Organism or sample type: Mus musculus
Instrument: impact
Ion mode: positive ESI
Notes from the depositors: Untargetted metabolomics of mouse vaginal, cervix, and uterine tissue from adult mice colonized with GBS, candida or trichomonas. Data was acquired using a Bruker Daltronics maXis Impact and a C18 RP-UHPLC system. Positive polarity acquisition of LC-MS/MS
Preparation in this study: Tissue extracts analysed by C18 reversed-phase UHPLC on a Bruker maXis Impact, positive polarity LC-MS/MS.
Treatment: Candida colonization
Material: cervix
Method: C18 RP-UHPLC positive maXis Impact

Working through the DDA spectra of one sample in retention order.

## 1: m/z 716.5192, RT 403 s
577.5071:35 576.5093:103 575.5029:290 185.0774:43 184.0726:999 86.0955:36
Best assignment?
Composition C39H75NO8P+; not identified further. Likely class: Glycerophospholipids.
Peak formulas, by exact mass: 575.5029: C37H67O4+; 576.5093: C33H71NO4P+

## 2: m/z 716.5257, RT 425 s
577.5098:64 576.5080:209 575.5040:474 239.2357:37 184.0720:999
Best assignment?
Composition C39H75NO8P+; not identified further.
Peak formulas, by exact mass: 575.5040: C37H67O4+

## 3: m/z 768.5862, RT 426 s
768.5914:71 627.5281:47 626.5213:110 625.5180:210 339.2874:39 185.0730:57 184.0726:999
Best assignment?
Level 3: PC O-36:4 | C44H82NO7P | [M+H]+.

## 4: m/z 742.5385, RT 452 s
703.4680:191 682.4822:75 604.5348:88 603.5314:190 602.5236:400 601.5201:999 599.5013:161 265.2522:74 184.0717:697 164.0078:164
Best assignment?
Composition C41H77NO8P+; not identified further.
Peak formulas, by exact mass: 265.2522: C18H33O+; 599.5013: C39H67O4+; 601.5201: C39H69O4+; 682.4822: C38H69NO7P+ (C3H8O lost)

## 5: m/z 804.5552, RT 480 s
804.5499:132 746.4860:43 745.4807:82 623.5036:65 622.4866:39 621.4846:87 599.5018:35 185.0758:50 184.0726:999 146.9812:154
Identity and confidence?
Lipid PC 38:7 (C46H78NO8P, [M+H]+); chains and positions are not fixed.
Peak formulas, by exact mass: 745.4807: C43H70O8P+ (C3H9N lost); 804.5499: C46H79NO8P+ precursor

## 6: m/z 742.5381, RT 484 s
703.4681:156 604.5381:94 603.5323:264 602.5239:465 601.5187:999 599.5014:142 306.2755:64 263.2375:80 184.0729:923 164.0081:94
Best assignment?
Composition C41H77NO8P+; not identified further.
Peak formulas, by exact mass: 263.2375: C18H31O+; 599.5014: C39H67O4+; 601.5187: C39H69O4+; 603.5323: C39H71O4+

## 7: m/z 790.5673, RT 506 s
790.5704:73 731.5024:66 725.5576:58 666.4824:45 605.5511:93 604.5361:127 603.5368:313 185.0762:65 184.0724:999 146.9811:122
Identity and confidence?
Not annotated.

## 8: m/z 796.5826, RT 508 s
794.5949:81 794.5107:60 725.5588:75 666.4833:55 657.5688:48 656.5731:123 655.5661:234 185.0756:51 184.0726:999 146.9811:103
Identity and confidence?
Composition C45H83NO8P+; not identified further. Likely class: Glycerophospholipids.
Peak formulas, by exact mass: 655.5661: C43H75O4+; 656.5731: C39H79NO4P+; 666.4833: C38H69NO6P+

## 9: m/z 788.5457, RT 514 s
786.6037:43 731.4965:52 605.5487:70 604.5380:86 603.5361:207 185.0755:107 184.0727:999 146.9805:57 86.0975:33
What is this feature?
Likely formula C42H78NO10P ([M+H]+, ion C42H79NO10P+).
Peak formulas, by exact mass: 603.5361: C39H71O4+; 605.5487: C39H73O4+

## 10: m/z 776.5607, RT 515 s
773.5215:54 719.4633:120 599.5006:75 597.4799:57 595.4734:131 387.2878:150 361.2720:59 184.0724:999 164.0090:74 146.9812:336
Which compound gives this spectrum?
Composition C45H79NO7P+; not identified further.
Peak formulas, by exact mass: 361.2720: C23H37O3+; 387.2878: C25H39O3+; 599.5006: C39H67O4+

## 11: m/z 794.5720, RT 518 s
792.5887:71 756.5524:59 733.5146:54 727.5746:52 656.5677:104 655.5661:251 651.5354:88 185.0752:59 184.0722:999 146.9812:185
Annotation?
Composition C45H81NO8P+; not identified further.
Peak formulas, by exact mass: 655.5661: C43H75O4+; 733.5146: C43H74O7P+ (C2H7NO lost); 756.5524: C42H79NO8P+ (C3H2 lost)

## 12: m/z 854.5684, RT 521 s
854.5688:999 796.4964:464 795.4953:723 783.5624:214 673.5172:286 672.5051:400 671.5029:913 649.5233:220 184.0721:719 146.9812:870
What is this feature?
Likely formula C48H82NO8P ([M+Na]+, ion C48H82NNaO8P+).
Peak formulas, by exact mass: 795.4953: C45H73NaO8P+ (C3H9N lost); 854.5688: C48H82NNaO8P+ precursor

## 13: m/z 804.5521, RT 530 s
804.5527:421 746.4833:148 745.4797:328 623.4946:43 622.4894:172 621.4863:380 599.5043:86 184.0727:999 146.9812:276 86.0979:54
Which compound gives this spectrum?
Composition C44H80NNaO8P+; not identified further. Likely class: Glycerophospholipids.
Peak formulas, by exact mass: 745.4797: C41H71NaO8P+ (C3H9N lost); 804.5527: C44H80NNaO8P+ precursor

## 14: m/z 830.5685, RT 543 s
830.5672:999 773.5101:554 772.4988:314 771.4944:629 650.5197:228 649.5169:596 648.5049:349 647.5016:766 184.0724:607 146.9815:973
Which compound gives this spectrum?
Lipid PC 38:5 (C46H82NO8P, [M+Na]+); chains and positions are not fixed.
Peak formulas, by exact mass: 771.4944: C43H73NaO8P+ (C3H9N lost); 773.5101: C43H75NaO8P+ (C3H7N lost); 830.5672: C46H82NNaO8P+ precursor

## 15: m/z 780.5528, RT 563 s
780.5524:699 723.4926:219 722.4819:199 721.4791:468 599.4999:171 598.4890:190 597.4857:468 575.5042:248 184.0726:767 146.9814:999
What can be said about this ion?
Composition C42H80NNaO8P+; not identified further.
Peak formulas, by exact mass: 721.4791: C39H71NaO8P+ (C3H9N lost); 723.4926: C39H73NaO8P+ (C3H7N lost); 780.5524: C42H80NNaO8P+ precursor

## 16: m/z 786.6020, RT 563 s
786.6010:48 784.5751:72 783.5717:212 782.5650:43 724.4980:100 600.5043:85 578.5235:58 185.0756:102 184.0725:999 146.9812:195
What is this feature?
Composition C44H85NO8P+; not identified further.

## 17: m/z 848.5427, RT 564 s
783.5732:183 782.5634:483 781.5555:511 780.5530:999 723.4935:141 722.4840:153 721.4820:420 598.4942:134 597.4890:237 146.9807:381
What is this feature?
Unknown.

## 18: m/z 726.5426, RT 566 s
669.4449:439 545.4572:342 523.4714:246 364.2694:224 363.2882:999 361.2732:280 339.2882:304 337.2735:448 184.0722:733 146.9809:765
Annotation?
Composition C41H77NO7P+; not identified further. Likely class: Glycerophospholipids.
Peak formulas, by exact mass: 337.2735: C21H37O3+; 339.2882: C21H39O3+; 361.2732: C23H37O3+; 363.2882: C23H39O3+; 523.4714: C33H63O4+; 545.4572: C35H61O4+

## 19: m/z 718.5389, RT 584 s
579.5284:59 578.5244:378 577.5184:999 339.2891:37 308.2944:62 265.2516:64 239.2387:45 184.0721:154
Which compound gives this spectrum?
Composition C39H77NO8P+; not identified further.
Peak formulas, by exact mass: 239.2387: C16H31O+; 265.2516: C18H33O+; 308.2944: C20H38NO+; 577.5184: C37H69O4+
